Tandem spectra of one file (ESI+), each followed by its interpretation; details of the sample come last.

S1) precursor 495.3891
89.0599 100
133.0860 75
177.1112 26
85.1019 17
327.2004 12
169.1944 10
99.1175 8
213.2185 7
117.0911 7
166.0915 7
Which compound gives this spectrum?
C26H55O8+; most likely C26H54O8 as [M+H]+. No structure assigned. Likely class: Organooxygen compounds. Elutes at 283 s.
Fragment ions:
- 85.1019: C6H13+
- 89.0599: C4H9O2+
- 99.1175: C7H15+
- 117.0911: C6H13O2+
- 133.0860: C6H13O3+
- 169.1944: C12H25+
- 177.1112: C8H17O4+
- 327.2004: C14H31O8+ (C12H24 lost)
Ranked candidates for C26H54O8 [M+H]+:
- Dodecylheptaglycol, CCCCCCCCCCCCOCCOCCOCCOCCOCCOCCOCCO (0.49)
- other (0.51)

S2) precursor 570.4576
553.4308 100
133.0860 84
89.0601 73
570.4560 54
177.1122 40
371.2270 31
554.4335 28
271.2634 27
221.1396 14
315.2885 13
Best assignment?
C29H64NO9+; most likely C29H60O9 as [M+NH4]+. No structure assigned. Likely class: Organooxygen compounds. Elutes at 300 s.
Fragment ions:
- 89.0601: C4H9O2+
- 133.0860: C6H13O3+
- 177.1122: C8H17O4+
- 221.1396: C13H19NO2+•
- 271.2634: C17H35O2+
- 371.2270: C16H35O9+ (C13H29N lost)
- 553.4308: C29H61O9+ (NH3 lost)
- 570.4560: C29H64NO9+ (precursor)
Ranked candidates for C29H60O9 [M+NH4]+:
- CCCCCCCCCCCCCOCCOCCOCCOCCOCCOCCOCCOCCO (0.33)
- CC(C)CCCCCCCCCCOCCOCCOCCOCCOCCOCCOCCOCCO (0.07)
- other (0.60)

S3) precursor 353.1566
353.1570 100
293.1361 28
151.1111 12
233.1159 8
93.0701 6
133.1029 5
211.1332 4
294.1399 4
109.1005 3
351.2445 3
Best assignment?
C16H26NaO7+; most likely C16H26O7 as [M+Na]+. No structure assigned. Elutes at 173 s.
Fragment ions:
- 93.0701: C7H9+
- 109.1005: C8H13+
- 151.1111: C10H15O+
- 211.1332: C12H19O3+ (C4H7NaO4 lost)
- 233.1159: C14H17O3+ (C2H9NaO4 lost)
- 293.1361: C14H22NaO5+ (C2H4O2 lost)
- 353.1570: C16H26NaO7+ (precursor)

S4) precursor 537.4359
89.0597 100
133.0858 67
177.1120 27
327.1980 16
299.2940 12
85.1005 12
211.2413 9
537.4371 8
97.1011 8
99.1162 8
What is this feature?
C29H61O8+; most likely C29H60O8 as [M+H]+. No structure assigned. Likely class: Organooxygen compounds. Elutes at 345 s.
Fragment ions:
- 85.1005: C6H13+
- 97.1011: C7H13+
- 99.1162: C7H15+
- 211.2413: C15H31+
- 299.2940: C19H39O2+
- 537.4371: C29H61O8+ (precursor)
Ranked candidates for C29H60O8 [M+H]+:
- CCCCCCCCCCCCCCCOCCOCCOCCOCCOCCOCCOCCO (0.37)
- CC(C)CCCC(C)CCCC(C)CCOCCOCCOCCOCCOCCOCCOCCO (0.03)
- other (0.60)

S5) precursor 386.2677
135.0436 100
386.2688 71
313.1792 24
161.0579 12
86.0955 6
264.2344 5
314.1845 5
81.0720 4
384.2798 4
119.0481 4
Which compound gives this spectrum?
Ion formula C24H36NO3+; adduct and structure open. Likely class: Benzodioxoles. Elutes at 343 s.
Fragment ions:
- 86.0955: C5H12N+
- 135.0436: C8H7O2+
- 313.1792: C20H25O3+ (C4H11N lost)
- 386.2688: C24H36NO3+ (precursor)

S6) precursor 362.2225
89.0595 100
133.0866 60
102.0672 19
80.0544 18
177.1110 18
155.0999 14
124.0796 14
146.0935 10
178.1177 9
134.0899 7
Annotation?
Not annotated. Elutes at 143 s.

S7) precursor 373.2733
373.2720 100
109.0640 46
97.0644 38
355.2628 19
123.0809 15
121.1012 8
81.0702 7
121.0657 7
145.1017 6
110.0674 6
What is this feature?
Ion formula C24H37O3+; adduct and structure open. Likely class: Steroids and steroid derivatives. Elutes at 277 s.
Fragment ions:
- 81.0702: C6H9+
- 97.0644: C6H9O+
- 109.0640: C7H9O+
- 121.1012: C9H13+
- 123.0809: C8H11O+
- 145.1017: C11H13+
- 355.2628: C24H35O2+ (H2O lost)
- 373.2720: C24H37O3+ (precursor)
Ranked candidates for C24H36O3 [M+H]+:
- CC(=O)OCC(C)C1CCC2C3CCC4=CC(=O)CCC4(C)C3CCC12C (0.13)
- Testosterone valerate, CCCCC(=O)OC1CCC2C3CCC4=CC(=O)CCC4(C)C3CCC12C (0.06)
- CC(C)OCC(=O)C1CCC2C3CCC4=CC(=O)CCC4(C)C3CCC12C (0.05)
- CCC1CC2C3CCC4=CC(=O)CCC4(C)C3CCC2(C)C1CCC(=O)O (0.05)
- other (0.71)

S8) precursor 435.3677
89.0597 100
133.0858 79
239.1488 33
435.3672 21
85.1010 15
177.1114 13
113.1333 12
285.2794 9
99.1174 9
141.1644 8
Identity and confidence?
C24H51O6+; most likely C24H50O6 as [M+H]+. No structure assigned. Likely class: Organooxygen compounds. Elutes at 335 s.
Fragment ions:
- 85.1010: C6H13+
- 99.1174: C7H15+
- 141.1644: C10H21+
- 239.1488: C10H23O6+ (C14H28 lost)
- 435.3672: C24H51O6+ (precursor)
Ranked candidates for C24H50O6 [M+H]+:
- CCCCCCCCCCCCCCOCCOCCOCCOCCOCCO (0.47)
- other (0.53)

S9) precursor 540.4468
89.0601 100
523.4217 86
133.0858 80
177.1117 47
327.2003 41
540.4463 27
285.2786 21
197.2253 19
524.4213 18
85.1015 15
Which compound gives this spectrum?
C28H62NO8+; most likely C28H58O8 as [M+NH4]+. No structure assigned. Likely class: Organooxygen compounds. Elutes at 325 s.
Fragment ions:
- 85.1015: C6H13+
- 197.2253: C14H29+
- 285.2786: C18H37O2+
- 327.2003: C14H31O8+
- 540.4463: C28H62NO8+ (precursor)
Ranked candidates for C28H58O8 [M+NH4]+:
- CCCCCCCCCCCCCCOCCOCCOCCOCCOCCOCCOCCO (0.52)
- other (0.48)

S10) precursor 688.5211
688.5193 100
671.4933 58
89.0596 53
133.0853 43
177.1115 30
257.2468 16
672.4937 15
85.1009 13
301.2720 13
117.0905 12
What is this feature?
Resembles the [M+NH4]+ spectrum of Polidocanol (CCCCCCCCCCCCOCCOCCOCCOCCOCCOCCOCCOCCOCCO, m/z 600.4681); the precursor differs by +C4H8O2. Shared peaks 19, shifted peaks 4. Ion C34H74NO12+, neutral C34H70O12. The link is tentative. Elutes at 273 s.
Fragment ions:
- 85.1009: C6H13+
- 89.0596: C4H9O2+
- 117.0905: C6H13O2+
- 133.0853: C6H13O3+
- 177.1115: C8H17O4+
- 257.2468: C16H33O2+
- 301.2720: C18H37O3+
- 671.4933: C34H71O12+ (NH3 lost)
- 688.5193: C34H74NO12+ (precursor)

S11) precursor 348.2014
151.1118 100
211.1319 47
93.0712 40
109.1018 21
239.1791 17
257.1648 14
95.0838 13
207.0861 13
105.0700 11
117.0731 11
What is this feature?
Ion formula C16H30NO7+; adduct and structure open. Elutes at 172 s.
Fragment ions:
- 105.0700: C8H9+
- 109.1018: C8H13+
- 151.1118: C10H15O+ (C6H15NO6 lost)
- 207.0861: C8H15O6+ (C8H15NO lost)
- 211.1319: C12H19O3+ (C4H11NO4 lost)

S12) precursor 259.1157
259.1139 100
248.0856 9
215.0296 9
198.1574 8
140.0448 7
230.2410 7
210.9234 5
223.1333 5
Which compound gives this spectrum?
Unassigned. Elutes at 112 s.

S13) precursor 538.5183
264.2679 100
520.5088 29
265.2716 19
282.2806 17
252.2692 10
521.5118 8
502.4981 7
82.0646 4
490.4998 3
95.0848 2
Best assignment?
Cer 18:1;O2/16:0, C34H67NO3, [M+H]+ (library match). Compound class: ceramide. Elutes at 526 s.
Fragment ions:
- 264.2679: C18H34N+
- 502.4981: C34H64NO+ (2 H2O lost)
- 520.5088: C34H66NO2+ (H2O lost)

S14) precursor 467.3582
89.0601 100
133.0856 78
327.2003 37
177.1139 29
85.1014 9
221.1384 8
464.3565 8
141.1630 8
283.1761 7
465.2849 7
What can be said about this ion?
C24H51O8+; most likely C24H50O8 as [M+H]+. No structure assigned. Likely class: Organooxygen compounds. Elutes at 239 s.
Fragment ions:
- 85.1014: C6H13+
- 89.0601: C4H9O2+
- 133.0856: C6H13O3+
- 141.1630: C10H21+
- 221.1384: C10H21O5+
- 327.2003: C14H31O8+ (C10H20 lost)
Ranked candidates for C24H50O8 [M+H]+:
- CCCCCCCCCCOCCOCCOCCOCCOCCOCCOCCO (0.47)
- other (0.53)

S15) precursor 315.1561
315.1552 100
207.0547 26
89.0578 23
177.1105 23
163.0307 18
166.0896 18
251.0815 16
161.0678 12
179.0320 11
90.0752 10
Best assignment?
Not annotated. Elutes at 134 s.

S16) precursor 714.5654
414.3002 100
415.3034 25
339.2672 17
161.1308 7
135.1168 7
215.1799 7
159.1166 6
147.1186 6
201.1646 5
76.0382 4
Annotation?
C44H76NO6+; most likely C44H75NO6 as [M+H]+. No structure assigned. Likely class: Steroids and steroid derivatives. Elutes at 502 s.
Fragment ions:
- 76.0382: C2H6NO2+
- 135.1168: C10H15+
- 159.1166: C12H15+
- 215.1799: C16H23+
- 339.2672: C24H35O+
- 414.3002: C26H40NO3+
Ranked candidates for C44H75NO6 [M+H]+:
- CCCCCCCCC=CCCCCCCCC(=O)OC1CCC2(C)C(CCC3C2CC(O)C2(C)C(C(C)CCC(=O)NCC(=O)O)CCC32)C1 (in silico) (0.10)
- CCCCCCCCC=CCCCCCCCC(=O)OC1CC2C(CCC3CC(O)CCC32C)C2CCC(C(C)CCC(=O)NCC(=O)O)C12C (in silico) (0.03)
- other (0.87)

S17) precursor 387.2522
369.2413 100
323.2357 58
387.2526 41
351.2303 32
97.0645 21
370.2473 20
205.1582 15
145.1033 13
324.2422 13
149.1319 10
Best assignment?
C24H35O4+; most likely C24H34O4 as [M+H]+. No structure assigned. Likely class: Steroids and steroid derivatives. Elutes at 204 s.
Fragment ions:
- 97.0645: C6H9O+
- 149.1319: C11H17+
- 205.1582: C14H21O+ (C10H14O3 lost)
- 323.2357: C23H31O+ (CH2O2 + H2O lost)
- 351.2303: C24H31O2+ (2 H2O lost)
- 369.2413: C24H33O3+ (H2O lost)
- 387.2526: C24H35O4+ (precursor)
Ranked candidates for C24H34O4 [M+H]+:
- 3,12-Dioxochol-4-en-24-oic Acid, CC(CCC(=O)O)C1CCC2C3CCC4=CC(=O)CCC4(C)C3CC(=O)C12C (0.40)
- CC12CCC(=O)C=C1CCC1C2CCC2(C)C1C1CCC1C2(O)CCC(=O)O (0.03)
- other (0.57)

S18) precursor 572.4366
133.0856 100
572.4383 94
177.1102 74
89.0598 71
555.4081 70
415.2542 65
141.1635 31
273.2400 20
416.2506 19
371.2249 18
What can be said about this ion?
C28H62NO10+; most likely C28H58O10 as [M+NH4]+. No structure assigned. Elutes at 236 s.
Fragment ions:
- 89.0598: C4H9O2+
- 133.0856: C6H13O3+
- 141.1635: C10H21+
- 415.2542: C18H39O10+ (C10H23N lost)
- 555.4081: C28H59O10+ (NH3 lost)
- 572.4383: C28H62NO10+ (precursor)
Ranked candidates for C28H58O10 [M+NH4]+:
- CCCCCCCCCCOCCOCCOCCOCCOCCOCCOCCOCCOCCO (0.38)
- other (0.62)

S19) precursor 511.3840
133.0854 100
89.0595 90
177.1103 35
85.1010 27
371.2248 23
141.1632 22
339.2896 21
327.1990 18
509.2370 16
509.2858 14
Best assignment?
C26H55O9+; most likely C26H54O9 as [M+H]+. No structure assigned. Likely class: Organooxygen compounds. Elutes at 237 s.
Fragment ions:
- 85.1010: C6H13+
- 89.0595: C4H9O2+
- 133.0854: C6H13O3+
- 141.1632: C10H21+
Ranked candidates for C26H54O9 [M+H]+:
- CCCCCCCCCCOCCOCCOCCOCCOCCOCCOCCOCCO (0.30)
- CC(C)CCCCCCCOCCOCCOCCOCCOCCOCCOCCOCCO (0.04)
- CCCCCC(CCC)COCCOCCOCCOCCOCCOCCOCCOCCO (0.04)
- other (0.62)

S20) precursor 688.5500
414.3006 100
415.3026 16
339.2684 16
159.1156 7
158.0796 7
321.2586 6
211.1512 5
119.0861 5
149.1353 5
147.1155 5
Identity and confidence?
C42H74NO6+; most likely C42H73NO6 as [M+H]+. No structure assigned. Likely class: Steroids and steroid derivatives. Elutes at 502 s.
Fragment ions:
- 119.0861: C9H11+
- 159.1156: C12H15+
- 339.2684: C24H35O+
- 414.3006: C26H40NO3+
Ranked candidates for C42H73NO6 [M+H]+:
- CCCCCCCCCCCCCCCC(=O)OC1CCC2(C)C(CCC3C2CC(O)C2(C)C(C(C)CCC(=O)NCC(=O)O)CCC32)C1 (0.45)
- other (0.55)

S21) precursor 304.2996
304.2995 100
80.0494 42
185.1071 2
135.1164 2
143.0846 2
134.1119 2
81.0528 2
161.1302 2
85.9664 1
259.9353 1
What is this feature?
Ion formula C21H38N+; adduct and structure open. Likely class: Pyridines and derivatives. Elutes at 376 s.
Fragment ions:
- 80.0494: C5H6N+
- 135.1164: C10H15+ (C11H23N lost)
- 304.2995: C21H38N+ (precursor)

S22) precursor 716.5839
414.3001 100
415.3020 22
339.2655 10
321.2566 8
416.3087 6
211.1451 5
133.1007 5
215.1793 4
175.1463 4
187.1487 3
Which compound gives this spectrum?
C44H78NO6+; most likely C44H77NO6 as [M+H]+. No structure assigned. Likely class: Steroids and steroid derivatives. Elutes at 542 s.
Fragment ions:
- 133.1007: C10H13+
- 321.2566: C24H33+
- 414.3001: C26H40NO3+
Ranked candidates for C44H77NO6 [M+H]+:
- CCCCCCCCCCCCCCCCCC(=O)OC1CCC2(C)C(CCC3C2CC(O)C2(C)C(C(C)CCC(=O)NCC(=O)O)CCC32)C1 (0.48)
- other (0.52)

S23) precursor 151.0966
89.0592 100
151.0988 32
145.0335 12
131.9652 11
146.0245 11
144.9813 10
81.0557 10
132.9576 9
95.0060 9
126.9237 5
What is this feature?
C6H15O4+; most likely C6H14O4 as [M+H]+. No structure assigned. Elutes at 54 s.
Fragment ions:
- 89.0592: C4H9O2+ (C2H6O2 lost)
Ranked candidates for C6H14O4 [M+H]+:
- Triethylene glycol, OCCOCCOCCO (0.49)
- other (0.51)

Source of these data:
Species: Homo sapiens
MS platform: maXis
Material: feces (swab extract)
Extract: 90% ethanol
Study: AMG 500 09202016
Keywords: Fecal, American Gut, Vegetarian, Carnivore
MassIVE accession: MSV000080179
